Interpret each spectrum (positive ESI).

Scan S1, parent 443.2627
	Peak: 95.0830 / 0.37
	Peak: 133.0998 / 0.61 (C10H13+)
	Peak: 147.1159 / 0.30 (C11H15+)
	Peak: 174.1406 / 0.20 (C13H18+•)
	Peak: 203.1794 / 1.00 (C15H23+)
	Peak: 263.1989 / 0.74 (C17H27O2+)
	Peak: 264.2057 / 0.30 (C17H28O2+•)
	Peak: 322.2534 / 0.26
	Peak: 323.2188 / 0.34 (C19H31O4+)
	Peak: 383.2428 / 0.23 (C21H35O6+)
Result: Composition C23H39O8+; not identified further. Retention 5.8 min.
Possible structures for C23H38O8 [M+H]+ (probability): 11% Cochliobolin E, CC(=O)OCC1C2C(COC3OC(CO)C(O)C(O)C3O)=C(C)C1(C)CCC2C(C)C; 89% none of these

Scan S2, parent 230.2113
	Peak: 79.0544 / 0.03 (C6H7+)
	Peak: 86.0573 / 0.02
	Peak: 131.0803 / 0.03
	Peak: 153.0941 / 0.04
	Peak: 158.1873 / 0.02
	Peak: 184.2057 / 0.03 (C12H26N+)
	Peak: 202.2149 / 0.23 (C12H28NO+)
	Peak: 203.2191 / 0.03
	Peak: 212.2007 / 0.08 (C13H26NO+)
	Peak: 230.2109 / 1.00 (precursor)
Result: Composition C13H28NO2+; not identified further. Retention 5.1 min.

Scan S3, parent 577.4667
	Peak: 86.0590 / 0.07
	Peak: 117.0901 / 0.07 (C6H13O2+)
	Peak: 177.1117 / 0.08
	Peak: 291.2162 / 0.07 (C15H31O5+)
	Peak: 339.3258 / 1.00 (C22H43O2+)
	Peak: 340.3307 / 0.29
	Peak: 352.2533 / 0.07
	Peak: 557.4565 / 0.14
	Peak: 559.4749 / 0.08
	Peak: 577.4625 / 0.09 (precursor)
Result: Likely formula C32H64O8 ([M+H]+, ion C32H65O8+). Retention 8.6 min.
Possible structures for C32H64O8 [M+H]+ (probability): 19% CCCCCCCCCCCCCCCCCC(=O)OCCCCOCCOCCOCCOCCOCCO; 13% CCCCCCCCCCCCCCCCCCCC(=O)OCCOCCOCCOCCOCCOCCO (in silico); 3% CCCCCCCCC=CCCCCCCCCOCCOCCOCCOCCOCCOCCOCCO; 65% none of these

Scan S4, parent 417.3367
	Peak: 109.1009 / 0.20 (C8H13+)
	Peak: 119.0840 / 0.14
	Peak: 133.1010 / 0.22 (C10H13+)
	Peak: 201.1632 / 0.15 (C15H21+)
	Peak: 209.1335 / 0.14
	Peak: 381.3114 / 0.49 (C27H41O+)
	Peak: 382.3213 / 0.24 (C27H42O+•)
	Peak: 399.3230 / 1.00 (C27H43O2+)
	Peak: 409.1545 / 0.21
	Peak: 417.3353 / 0.34 (precursor)
Result: Composition C27H45O3+; not identified further. Likely class: Steroids and steroid derivatives. Retention 5.1 min.

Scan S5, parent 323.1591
	Peak: 124.0744 / 0.36 (C7H10NO+)
	Peak: 125.0758 / 0.03
	Peak: 136.0745 / 0.24 (C8H10NO+)
	Peak: 138.0916 / 0.04 (C8H12NO+)
	Peak: 164.0697 / 0.98 (C9H10NO2+)
	Peak: 165.0723 / 0.07
	Peak: 182.0804 / 1.00 (C9H12NO3+)
	Peak: 183.0830 / 0.15
Result: Tentative composition C16H23N2O5+. Retention 2.8 min.

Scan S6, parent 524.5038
	Peak: 250.2522 / 1.00 (C17H32N+)
	Peak: 251.2539 / 0.19
	Peak: 264.2714 / 0.19
	Peak: 268.2627 / 0.38 (C17H34NO+)
	Peak: 476.4938 / 0.08
	Peak: 488.4850 / 0.11
	Peak: 506.4919 / 0.48 (C33H64NO2+)
	Peak: 507.4992 / 0.44
	Peak: 508.4957 / 0.07
	Peak: 522.6024 / 0.10
Result: Likely formula C33H65NO3 ([M+H]+, ion C33H66NO3+). Likely class: Sphingolipids. Retention 9.6 min.

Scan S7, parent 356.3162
	Peak: 86.0940 / 0.29
	Peak: 109.1012 / 0.10 (C8H13+)
	Peak: 132.1017 / 1.00 (C6H14NO2+)
	Peak: 133.1004 / 0.19 (C10H13+)
	Peak: 310.3039 / 0.27
	Peak: 332.3074 / 0.10
	Peak: 338.3015 / 0.11
	Peak: 338.3395 / 0.16
	Peak: 354.3099 / 0.18
	Peak: 356.3156 / 0.15 (precursor)
Result: Likely formula C21H41NO3 ([M+H]+, ion C21H42NO3+). Likely class: Carboxylic acids and derivatives. Retention 7.1 min.
Possible structures for C21H41NO3 [M+H]+ (probability): 9% 3-methyl-2-(pentadecanoylamino)pentanoic acid, CCCCCCCCCCCCCCC(=O)NC(C(=O)O)C(C)CC; 91% none of these

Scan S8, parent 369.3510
	Peak: 95.0846 / 0.06 (C7H11+)
	Peak: 109.1001 / 0.09 (C8H13+)
	Peak: 123.1152 / 0.05
	Peak: 135.1167 / 0.06 (C10H15+)
	Peak: 147.1159 / 0.22 (C11H15+)
	Peak: 149.1319 / 0.06 (C11H17+)
	Peak: 161.1320 / 0.17 (C12H17+)
	Peak: 175.1466 / 0.10 (C13H19+)
	Peak: 215.1773 / 0.05 (C16H23+)
	Peak: 369.3505 / 1.00 (precursor)
Result: Composition C27H45+; not identified further. Likely class: Steroids and steroid derivatives. May be an in-source fragment. Retention 9.6 min.

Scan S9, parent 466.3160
	Peak: 143.1057 / 0.91 (C8H15O2+)
	Peak: 213.1634 / 0.29 (C16H21+)
	Peak: 227.1483 / 0.17
	Peak: 337.2533 / 0.36 (C24H33O+)
	Peak: 412.2850 / 1.00 (C26H38NO3+)
	Peak: 413.2926 / 0.27 (C26H39NO3+•)
	Peak: 430.2956 / 0.47 (C26H40NO4+)
	Peak: 431.3178 / 0.22
	Peak: 448.3039 / 0.21 (C26H42NO5+)
	Peak: 466.3162 / 0.26 (precursor)
Result: Composition C26H44NO6+; not identified further. Likely class: Steroids and steroid derivatives. Retention 4.2 min.

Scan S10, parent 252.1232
	Peak: 86.0964 / 0.13 (C5H12N+)
	Peak: 123.0428 / 0.20 (C7H7O2+)
	Peak: 136.0750 / 1.00 (C8H10NO+)
	Peak: 147.0434 / 0.27 (C9H7O2+)
	Peak: 165.0594 / 0.18
	Peak: 166.0634 / 0.16
	Peak: 177.0238 / 0.20
	Peak: 182.0802 / 0.97 (C9H12NO3+)
	Peak: 206.1175 / 0.21 (C12H16NO2+)
	Peak: 223.0257 / 0.14
Result: Likely formula C13H17NO4 ([M+H]+, ion C13H18NO4+). Likely class: Carboxylic acids and derivatives. Retention 2.6 min.
Possible structures for C13H17NO4 [M+H]+ (probability): 32% Tyr-C4:0, CCCC(=O)NC(Cc1ccc(O)cc1)C(=O)O; 7% CC(C)C(=O)NC(Cc1ccc(O)cc1)C(=O)O; 61% none of these

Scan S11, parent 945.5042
	Peak: 263.2001 / 0.03
	Peak: 275.1974 / 0.04
	Peak: 339.2652 / 0.09 (C24H35O+)
	Peak: 357.2787 / 1.00
	Peak: 358.2818 / 0.24
	Peak: 375.2895 / 0.12
	Peak: 473.3189 / 0.03
	Peak: 847.5342 / 0.06 (C48H79O10S+)
	Peak: 848.5423 / 0.04
	Peak: 865.5425 / 0.04 (C48H81O11S+)
Result: Composition C48H81O14S2+; not identified further. Likely class: Steroids and steroid derivatives. Retention 4.5 min.
Possible structures for C24H40O7S [2M+H]+ (probability): 13% Ursodeoxycholic acid 3-sulfate, CC(CCC(=O)O)C1CCC2C3C(O)CC4CC(OS(=O)(=O)O)CCC4(C)C3CCC12C; 12% CC(CCC(=O)O)C1CCC2C3CCC4CC(OS(=O)(=O)O)CCC4(C)C3CC(O)C12C; 6% deoxycholic acid 12-sulfate, CC(CCC(=O)O)C1CCC2C3CCC4CC(O)CCC4(C)C3CC(OS(=O)(=O)O)C12C; 4% Chenodeoxycholic acid sulfate, CC(CCC(=O)O)C1CCC2C3C(OS(=O)(=O)O)CC4CC(O)CCC4(C)C3CCC12C; 65% none of these

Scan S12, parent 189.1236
	Peak: 86.0962 / 0.63 (C5H12N+)
	Peak: 87.1008 / 0.08
	Peak: 101.1046 / 0.05
	Peak: 132.1022 / 0.52 (C6H14NO2+)
	Peak: 143.1174 / 1.00 (C7H15N2O+)
	Peak: 144.1223 / 0.08
	Peak: 164.9824 / 0.05
	Peak: 166.9845 / 0.05
	Peak: 171.1146 / 0.05
	Peak: 189.1214 / 0.49 (precursor)
Result: Likely formula C8H16N2O3 ([M+H]+, ion C8H17N2O3+). Likely class: Carboxylic acids and derivatives. Retention 0.9 min.
Possible structures for C8H16N2O3 [M+H]+ (probability): 17% Gly-Ile, CCC(C)C(NC(=O)CN)C(=O)O; 83% none of these

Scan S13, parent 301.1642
	Peak: 79.0540 / 0.43 (C6H7+)
	Peak: 93.0689 / 0.29 (C7H9+)
	Peak: 94.0732 / 0.16
	Peak: 121.1017 / 1.00 (C9H13+)
	Peak: 123.0817 / 0.24
	Peak: 161.1316 / 0.30 (C12H17+)
	Peak: 162.1325 / 0.18
	Peak: 167.1105 / 0.13
	Peak: 241.1464 / 0.11
	Peak: 257.1767 / 0.13
Result: Composition C15H25O6+; not identified further. Retention 4.6 min.

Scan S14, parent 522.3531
	Peak: 104.1051 / 0.16
	Peak: 147.1182 / 0.19
	Peak: 184.0745 / 0.31 (C12H10NO+)
	Peak: 203.1789 / 1.00 (C15H23+)
	Peak: 383.2411 / 0.15
	Peak: 403.2458 / 0.11
	Peak: 405.2209 / 0.18
	Peak: 443.2676 / 0.25
	Peak: 465.2462 / 0.24
	Peak: 522.3571 / 0.51 (precursor)
Result: Composition C26H53NO7P+; not identified further. Likely class: Glycerophospholipids. Retention 6.0 min.

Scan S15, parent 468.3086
	Peak: 89.0622 / 0.11
	Peak: 102.0171 / 0.12
	Peak: 104.1064 / 0.22 (C5H14NO+)
	Peak: 109.0741 / 0.10
	Peak: 184.0726 / 0.82 (C5H15NO4P+)
	Peak: 203.1791 / 0.11 (C15H23+)
	Peak: 252.1827 / 0.11
	Peak: 369.7012 / 0.11
	Peak: 407.2026 / 0.17
	Peak: 468.3055 / 1.00 (precursor)
Result: lysophosphatidylcholine; LPC 14:0; C22H46NO7P; [M+H]+. Branching and the place of the chain on the backbone are not determined. Retention 5.3 min.

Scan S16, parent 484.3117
	Peak: 162.1116 / 0.26 (C7H16NO3+)
	Peak: 171.1368 / 1.00 (C10H19O2+)
	Peak: 172.1384 / 0.11
	Peak: 449.2728 / 0.04 (C22H41O9+)
	Peak: 467.2792 / 0.04
	Peak: 468.2880 / 0.03
	Peak: 484.3109 / 0.21 (precursor)
Result: Composition C22H46NO10+; not identified further. Likely class: Carboxylic acids and derivatives. Retention 4.9 min.

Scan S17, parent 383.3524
	Peak: 98.9846 / 0.21
	Peak: 109.1002 / 1.00 (C8H13+)
	Peak: 110.1073 / 0.11
	Peak: 127.1122 / 0.24 (C8H15O+)
	Peak: 132.1013 / 0.19
	Peak: 216.1872 / 0.09
	Peak: 221.2246 / 0.09 (C16H29+)
	Peak: 263.2723 / 0.08 (C19H35+)
	Peak: 338.3405 / 0.19
	Peak: 381.2990 / 0.51
Result: Composition C24H47O3+; not identified further. Retention 7.8 min.

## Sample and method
Organism or sample type: Homo sapiens
Acquired on: maXis impact HD
Sample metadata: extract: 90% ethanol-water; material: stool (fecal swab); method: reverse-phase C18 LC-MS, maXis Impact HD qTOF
Project: American Gut Phase 1 - Metabolomics
Keywords: human, stool, fecal, metabolome
